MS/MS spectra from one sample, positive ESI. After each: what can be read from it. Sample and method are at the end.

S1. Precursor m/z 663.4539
[309.2822, 9%]; [311.2959, 8%]; [363.1784, 4%]; [383.1413, 9%] = C22H24O4P+; [439.2033, 26%] = C26H32O4P+; [440.0502, 4%]; [440.2076, 5%]; [495.2671, 100%] = C30H40O4P+ (C12H24 lost); [496.2715, 51%]; [497.2774, 8%]
[551.3299, 68%] = C34H48O4P+ (C8H16 lost); [552.3326, 32%]; [607.3895, 43%]; [608.3907, 14%]; [609.3912, 6%]; [661.4640, 7%]; [663.4556, 27%] = precursor
Annotation?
Tris(2,4-di-tert-butylphenyl)phosphate, C42H63O4P, [M+H]+, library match (level 2). SMILES CC(C)(C)c1ccc(OP(=O)(Oc2ccc(C(C)(C)C)cc2C(C)(C)C)Oc2ccc(C(C)(C)C)cc2C(C)(C)C)c(C(C)(C)C)c1. Elutes at 11.3 min.

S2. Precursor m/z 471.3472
[95.0864, 35%] = C7H11+; [107.0860, 34%] = C8H11+; [109.1020, 35%] = C8H13+; [119.0861, 46%] = C9H11+; [121.1018, 47%] = C9H13+; [133.1017, 38%] = C10H13+; [135.1173, 33%] = C10H15+; [145.1015, 30%] = C11H13+; [147.1172, 46%] = C11H15+; [149.1326, 20%] = C11H17+
[159.1172, 61%] = C12H15+; [161.1326, 60%] = C12H17+; [171.1175, 28%] = C13H15+; [173.1329, 59%] = C13H17+; [175.1493, 29%] = C13H19+; [185.1328, 29%] = C14H17+; [187.1483, 41%] = C14H19+; [189.1641, 19%] = C14H21+; [199.1489, 22%] = C15H19+; [201.1648, 30%] = C15H21+
[213.1650, 27%] = C16H21+; [214.1712, 22%]; [215.1796, 40%] = C16H23+; [227.1796, 44%] = C17H23+; [229.1958, 100%] = C17H25+; [230.1989, 21%]; [241.1947, 48%] = C18H25+; [245.1902, 28%]; [255.2117, 26%] = C19H27+; [257.1906, 22%] = C18H25O+
[295.2424, 50%] = C22H31+ (C8H16O4 lost); [297.2577, 20%] = C22H33+ (C8H14O4 lost); [311.2371, 27%] = C22H31O+ (C8H16O3 lost); [313.2537, 29%] = C22H33O+ (C8H14O3 lost); [379.3367, 19%]; [435.3250, 38%] = C30H43O2+ (2 H2O lost)
Annotation?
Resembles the [M+H]+ spectrum of Trametenolic acid (CC(C)=CCCC(C(=O)O)C1CCC2(C)C3=C(CCC12C)C1(C)CCC(O)C(C)(C)C1CC3, m/z 457.3676); the precursor differs by +O -H2. Formula C30H46O4, [M+H]+. The scaffold is a hypothesis. Elutes at 7.8 min.

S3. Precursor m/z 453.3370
[95.0862, 9%] = C7H11+; [107.0863, 17%] = C8H11+; [109.1009, 7%] = C8H13+; [119.0863, 11%] = C9H11+; [121.1014, 16%] = C9H13+; [133.1017, 13%] = C10H13+; [135.1173, 7%] = C10H15+; [145.1022, 10%] = C11H13+; [147.1169, 11%] = C11H15+; [153.0912, 7%] = C9H13O2+
[157.1023, 9%] = C12H13+; [159.1172, 19%] = C12H15+; [161.1332, 12%] = C12H17+; [163.1484, 12%] = C12H19+; [171.1178, 9%] = C13H15+; [173.1327, 29%] = C13H17+; [174.1374, 6%]; [175.1486, 8%] = C13H19+; [185.1333, 11%] = C14H17+; [187.1487, 13%] = C14H19+
[199.1489, 5%] = C15H19+; [213.1637, 6%] = C16H21+; [225.1646, 7%] = C17H21+; [227.1796, 7%] = C17H23+; [231.1747, 8%] = C16H23O+; [243.1746, 10%] = C17H23O+; [245.1907, 9%] = C17H25O+; [257.1903, 10%] = C18H25O+ (C12H20O2 lost); [271.2065, 10%] = C19H27O+ (C11H18O2 lost); [293.2278, 10%] = C22H29+ (C8H16O3 lost)
[311.2372, 100%] = C22H31O+ (C8H14O2 lost); [312.2408, 30%]; [313.2483, 6%]; [435.3256, 16%] = C30H43O2+ (H2O lost); [436.3288, 6%]; [453.3362, 40%] = precursor
Annotation?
Ion formula C30H45O3+; adduct and structure open. Class: Prenol lipids. Estimated probability 1.00. Elutes at 7.3 min.

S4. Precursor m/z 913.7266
[95.0862, 4%] = C7H11+; [109.1017, 8%] = C8H13+; [119.0868, 4%]; [121.0973, 6%]; [123.1177, 4%]; [133.1031, 4%]; [135.1178, 4%] = C10H15+; [145.1030, 5%]; [149.1332, 6%] = C11H17+; [161.1342, 5%]
[163.1467, 4%]; [175.1462, 4%]; [187.1461, 6%]; [191.1796, 38%] = C14H23+; [192.1833, 11%]; [201.1634, 4%] = C15H21+; [203.1807, 13%] = C15H23+; [205.1955, 9%] = C15H25+; [229.1570, 4%]; [231.1738, 8%]
[233.1538, 9%] = C15H21O2+; [235.1745, 13%]; [247.1701, 31%] = C16H23O2+; [249.1855, 25%] = C16H25O2+; [250.1884, 5%]; [261.1841, 4%]; [284.8229, 4%]; [329.2476, 7%] = C22H33O2+; [343.2641, 18%] = C23H35O2+; [344.2630, 6%]
[421.3477, 11%] = C30H45O+; [439.3565, 100%] = C30H47O2+; [440.3621, 30%]; [441.3672, 8%]; [457.3690, 16%] = C30H49O3+; [458.3681, 7%]
What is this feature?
Ion formula C60H97O6+; adduct and structure open. Estimated probability 0.95. Elutes at 8.9 min.

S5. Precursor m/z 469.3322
[81.0709, 4%] = C6H9+; [107.0859, 6%] = C8H11+; [109.1009, 7%] = C8H13+; [119.0851, 10%] = C9H11+; [121.1002, 12%]; [131.0874, 8%]; [133.1008, 5%] = C10H13+; [135.1176, 11%] = C10H15+; [145.1002, 8%]; [147.1178, 11%] = C11H15+
[159.1174, 7%] = C12H15+; [161.1319, 8%]; [162.1376, 5%]; [165.0567, 5%]; [173.1334, 9%] = C13H17+; [175.1478, 5%] = C13H19+; [177.1642, 7%] = C13H21+; [187.1127, 5%] = C13H15O+; [187.1487, 15%] = C14H19+; [189.1617, 6%]
[205.1587, 5%] = C14H21O+; [215.1812, 5%] = C16H23+; [229.1972, 12%] = C17H25+; [233.1540, 100%] = C15H21O2+; [234.1587, 15%]; [241.1594, 5%] = C17H21O+; [259.1695, 5%] = C17H23O2+; [285.1857, 40%] = C19H25O2+ (C11H20O2 lost); [286.1896, 15%]; [327.2303, 12%]
[433.3079, 7%]; [435.3288, 5%]; [451.3197, 15%]; [452.3222, 7%]; [453.3299, 5%]; [469.3291, 6%] = precursor
Which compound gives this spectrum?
Ion formula C30H45O4+; adduct and structure open. Estimated probability 1.00. Elutes at 7.4 min.
Chance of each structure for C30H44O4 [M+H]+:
3-oxoglycyrrhetinic acid, CC1(C(=O)O)CCC2(C)CCC3(C)C(=CC(=O)C4C5(C)CCC(=O)C(C)(C)C5CCC43C)C2C1: 14%
Ganoderic acid dm, CC(=CCCC(C)C1CCC2(C)C3=C(CCC12C)C1(C)CCC(=O)C(C)(C)C1CC3=O)C(=O)O: 10%
16-deoxyporicoic acid b, C=C(C)C1CC=C2C(=CCC3(C)C(C(CCC=C(C)C)C(=O)O)CCC23C)C1(C)CCC(=O)O: 3%
none of these: 73%

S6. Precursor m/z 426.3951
[71.0862, 3%]; [79.0564, 3%]; [85.1017, 8%] = C6H13+; [93.0704, 6%] = C7H9+; [96.0811, 2%]; [121.1013, 9%] = C9H13+; [138.1290, 74%] = C9H16N+; [139.1137, 5%]; [139.1298, 6%]; [166.1232, 88%] = C10H16NO+
[167.1276, 10%]; [184.1339, 46%] = C10H18NO2+; [185.1384, 6%]; [240.2695, 25%] = C16H34N+ (C10H18O3 lost); [241.2718, 6%]; [242.2851, 100%] = C16H36N+ (C10H16O3 lost); [243.2867, 21%]; [244.2928, 2%]; [311.3161, 2%]; [324.3295, 3%]
[338.3451, 3%]; [380.3904, 25%] = C25H50NO+ (CH2O2 lost); [381.3944, 12%]; [408.3850, 23%] = C26H50NO2+ (H2O lost); [409.3882, 5%]
Identity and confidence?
Likely formula C26H51NO3 ([M+H]+, ion C26H52NO3+). Class: Fatty Acyls. Estimated probability 0.99. Elutes at 8.7 min.
Chance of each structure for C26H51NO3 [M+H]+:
CCCCCCCCCCCCCCCCNC(=O)CCCCCCCCC(=O)O (in silico): 18%
none of these: 82%

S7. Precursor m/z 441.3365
[95.0863, 10%] = C7H11+; [107.0864, 24%] = C8H11+; [109.1015, 23%] = C8H13+; [119.0859, 22%] = C9H11+; [121.1012, 36%] = C9H13+; [123.1171, 10%] = C9H15+; [131.0863, 11%] = C10H11+; [133.1015, 27%] = C10H13+; [135.1196, 13%]; [145.1032, 26%]
[147.1171, 26%] = C11H15+; [157.1036, 10%]; [159.1180, 24%] = C12H15+; [161.1337, 35%] = C12H17+; [163.1496, 12%] = C12H19+; [171.1184, 14%] = C13H15+; [173.1325, 24%] = C13H17+; [175.1484, 16%] = C13H19+; [177.1295, 10%]; [185.1340, 12%] = C14H17+
[186.1412, 15%] = C14H18+•; [187.1500, 25%]; [199.1495, 12%] = C15H19+; [201.1666, 11%]; [213.1653, 20%] = C16H21+; [214.1688, 10%]; [215.1780, 18%]; [227.1807, 19%] = C17H23+; [229.1951, 100%] = C17H25+; [230.1993, 10%]
[241.1968, 66%] = C18H25+; [242.1993, 12%]; [245.1904, 33%]; [257.1900, 25%]; [259.2034, 12%]; [423.3294, 36%] = C29H43O2+ (H2O lost)
Annotation?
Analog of Eburicoic acid (C=C(CCC(C(=O)O)C1CCC2(C)C3=C(CCC12C)C1(C)CCC(O)C(C)(C)C1CC3)C(C)C); mass difference -30.0470, -C2H6. Formula C29H44O3, [M+H]+. Treat the relationship as a lead only. Elutes at 7.2 min.

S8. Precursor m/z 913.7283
[95.0863, 4%] = C7H11+; [109.1014, 3%]; [121.1018, 4%] = C9H13+; [135.1173, 4%]; [137.1321, 3%]; [149.1335, 2%]; [159.1177, 4%]; [161.1330, 4%]; [163.1483, 3%]; [173.1324, 2%]
[175.1481, 4%] = C13H19+; [187.1489, 3%]; [189.1637, 3%]; [191.1803, 31%] = C14H23+; [192.1843, 5%]; [203.1798, 6%] = C15H23+; [205.1958, 5%] = C15H25+; [217.1949, 5%] = C16H25+; [221.1551, 5%] = C14H21O2+; [233.1543, 5%] = C15H21O2+
[235.1704, 8%] = C15H23O2+; [247.1698, 28%] = C16H23O2+; [248.1733, 6%]; [249.1859, 21%] = C16H25O2+; [250.1885, 4%]; [343.2634, 10%] = C23H35O2+; [344.2667, 2%]; [355.2656, 3%]; [421.3485, 5%] = C30H45O+; [439.3570, 100%] = C30H47O2+
[440.3611, 36%]; [441.3639, 5%]; [457.3679, 23%] = C30H49O3+; [458.3713, 9%]
Best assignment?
Ion formula C60H97O6+; adduct and structure open. Estimated probability 0.95. Elutes at 8.8 min.

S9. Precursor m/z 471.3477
[95.0863, 20%] = C7H11+; [107.0860, 27%] = C8H11+; [109.1019, 23%] = C8H13+; [119.0861, 34%] = C9H11+; [121.1019, 35%] = C9H13+; [133.1022, 35%] = C10H13+; [135.1176, 31%] = C10H15+; [145.1019, 26%] = C11H13+; [147.1175, 38%] = C11H15+; [149.1329, 15%] = C11H17+
[157.1013, 18%]; [159.1175, 47%] = C12H15+; [161.1334, 44%] = C12H17+; [171.1174, 22%] = C13H15+; [173.1330, 56%] = C13H17+; [175.1490, 26%] = C13H19+; [185.1338, 29%] = C14H17+; [187.1484, 41%] = C14H19+; [189.1644, 16%] = C14H21+; [191.1431, 20%] = C13H19O+
[199.1491, 24%] = C15H19+; [201.1651, 24%] = C15H21+; [213.1642, 18%] = C16H21+; [214.1712, 16%]; [215.1802, 34%] = C16H23+; [227.1808, 37%] = C17H23+; [229.1964, 100%] = C17H25+; [230.1989, 19%]; [241.1959, 35%] = C18H25+; [255.2120, 20%] = C19H27+
[295.2430, 46%] = C22H31+ (C8H16O4 lost); [297.2587, 20%] = C22H33+ (C8H14O4 lost); [313.2527, 29%] = C22H33O+ (C8H14O3 lost); [435.3266, 47%] = C30H43O2+ (2 H2O lost); [436.3297, 18%]; [453.3376, 20%] = C30H45O3+ (H2O lost)
Annotation?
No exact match. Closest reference: Trametenolic acid, CC(C)=CCCC(C(=O)O)C1CCC2(C)C3=C(CCC12C)C1(C)CCC(O)C(C)(C)C1CC3 ([M+H]+ 457.3676), shifted by +13.9793 (+O -H2). Formula C30H46O4, [M+H]+. Suggests CH2 oxidized to a carbonyl. The link is tentative. Elutes at 8.0 min.

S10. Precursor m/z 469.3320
[95.0864, 5%] = C7H11+; [105.0701, 5%]; [107.0857, 8%] = C8H11+; [109.1015, 7%] = C8H13+; [119.0859, 14%] = C9H11+; [121.1014, 12%] = C9H13+; [123.1177, 5%] = C9H15+; [133.1018, 12%] = C10H13+; [135.1173, 7%] = C10H15+; [145.1029, 8%]
[147.1175, 8%] = C11H15+; [149.1330, 6%] = C11H17+; [157.1017, 6%] = C12H13+; [159.1177, 14%] = C12H15+; [161.1326, 9%] = C12H17+; [171.1176, 6%] = C13H15+; [173.1332, 19%] = C13H17+; [185.1327, 6%] = C14H17+; [186.1393, 9%]; [187.1479, 13%] = C14H19+
[199.1483, 7%] = C15H19+; [201.1650, 5%] = C15H21+; [213.1632, 7%]; [214.1721, 16%]; [215.1780, 8%]; [226.1722, 6%]; [227.1797, 7%] = C17H23+; [229.1957, 100%] = C17H25+; [230.2000, 20%]; [241.1950, 25%] = C18H25+
[242.1986, 5%]; [245.1904, 5%] = C17H25O+; [247.2073, 11%]; [255.2100, 5%]; [257.1898, 6%] = C18H25O+; [423.3268, 6%] = C29H43O2+ (CH2O2 lost)
Best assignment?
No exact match. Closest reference: 3-Oxolanosta-8,24-diene-21,26-dioic acid, CC(=CCCC(C(=O)O)C1CCC2(C)C3=C(CCC12C)C1(C)CCC(=O)C(C)(C)C1CC3)C(=O)O ([M+H]+ 485.3262), shifted by -15.9949 (-O). Ion C30H45O4+, neutral C30H44O4. The formula is firmer than the structure. Elutes at 7.3 min.

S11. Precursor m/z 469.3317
[93.0714, 4%]; [95.0865, 6%] = C7H11+; [105.0707, 5%]; [107.0859, 9%] = C8H11+; [109.1021, 7%] = C8H13+; [119.0861, 13%] = C9H11+; [121.1023, 12%] = C9H13+; [133.1015, 11%] = C10H13+; [135.1166, 13%] = C10H15+; [145.1015, 9%] = C11H13+
[147.1167, 12%] = C11H15+; [149.1322, 5%]; [159.1167, 17%] = C12H15+; [161.1342, 9%]; [163.1487, 4%]; [171.1179, 7%] = C13H15+; [173.1333, 19%] = C13H17+; [175.1492, 6%]; [185.1335, 8%] = C14H17+; [186.1405, 9%]
[187.1489, 14%] = C14H19+; [189.1644, 5%]; [199.1492, 9%] = C15H19+; [213.1642, 5%]; [214.1725, 17%]; [215.1775, 11%]; [227.1780, 8%]; [229.1958, 100%] = C17H25+; [230.1984, 20%]; [241.1964, 21%] = C18H25+
[242.1995, 4%]; [245.1901, 12%] = C17H25O+; [247.2052, 16%]; [255.2117, 5%]; [257.1899, 7%] = C18H25O+; [423.3248, 10%]
What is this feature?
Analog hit: 3-Oxolanosta-8,24-diene-21,26-dioic acid | CC(=CCCC(C(=O)O)C1CCC2(C)C3=C(CCC12C)C1(C)CCC(=O)C(C)(C)C1CC3)C(=O)O | [M+H]+ | delta -15.9949 | -O. Likely C30H44O4, observed as [M+H]+. The link is tentative. Elutes at 7.2 min.

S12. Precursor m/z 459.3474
[107.0867, 7%] = C8H11+; [109.1020, 8%] = C8H13+; [119.0864, 9%] = C9H11+; [121.1026, 10%] = C9H13+; [123.1183, 4%]; [133.1019, 8%] = C10H13+; [135.1167, 5%] = C10H15+; [145.1020, 5%] = C11H13+; [147.1179, 10%] = C11H15+; [149.1344, 6%]
[159.1174, 10%] = C12H15+; [161.1334, 7%] = C12H17+; [163.1485, 7%] = C12H19+; [173.1328, 13%] = C13H17+; [186.1416, 6%]; [187.1474, 10%]; [189.1642, 4%] = C14H21+; [213.1644, 5%] = C16H21+; [214.1720, 8%]; [215.1800, 11%] = C16H23+
[227.1794, 8%] = C17H23+; [229.1956, 100%] = C17H25+; [230.2001, 25%]; [241.1957, 26%] = C18H25+; [242.2006, 5%]; [245.1905, 13%] = C17H25O+; [246.1951, 5%]; [247.2070, 30%] = C17H27O+; [248.2107, 7%]; [255.2115, 7%] = C19H27+
[257.1894, 6%]; [259.2058, 6%] = C18H27O+; [273.2209, 6%] = C19H29O+ (C10H18O3 lost); [395.3314, 20%] = C28H43O+ (CH2O2 + H2O lost); [396.3366, 7%]; [413.3384, 5%]
Best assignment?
Likely formula C29H46O4 ([M+H]+, ion C29H47O4+). Estimated probability 0.71. Elutes at 7.2 min.

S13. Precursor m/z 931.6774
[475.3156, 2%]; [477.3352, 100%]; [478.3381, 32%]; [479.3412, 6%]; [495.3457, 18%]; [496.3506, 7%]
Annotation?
Unassigned. Elutes at 8.6 min.

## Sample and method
Organism or sample type: Acinonyx jubatus
Instrument: maXis
This injection: material: feces; treatment: diet transition phase 2; method: C18 UHPLC, maXis Q-TOF, positive mode; extract: 50% methanol
Dataset: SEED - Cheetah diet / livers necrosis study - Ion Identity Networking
Keywords: cheetah, liver, diet, food, fecal
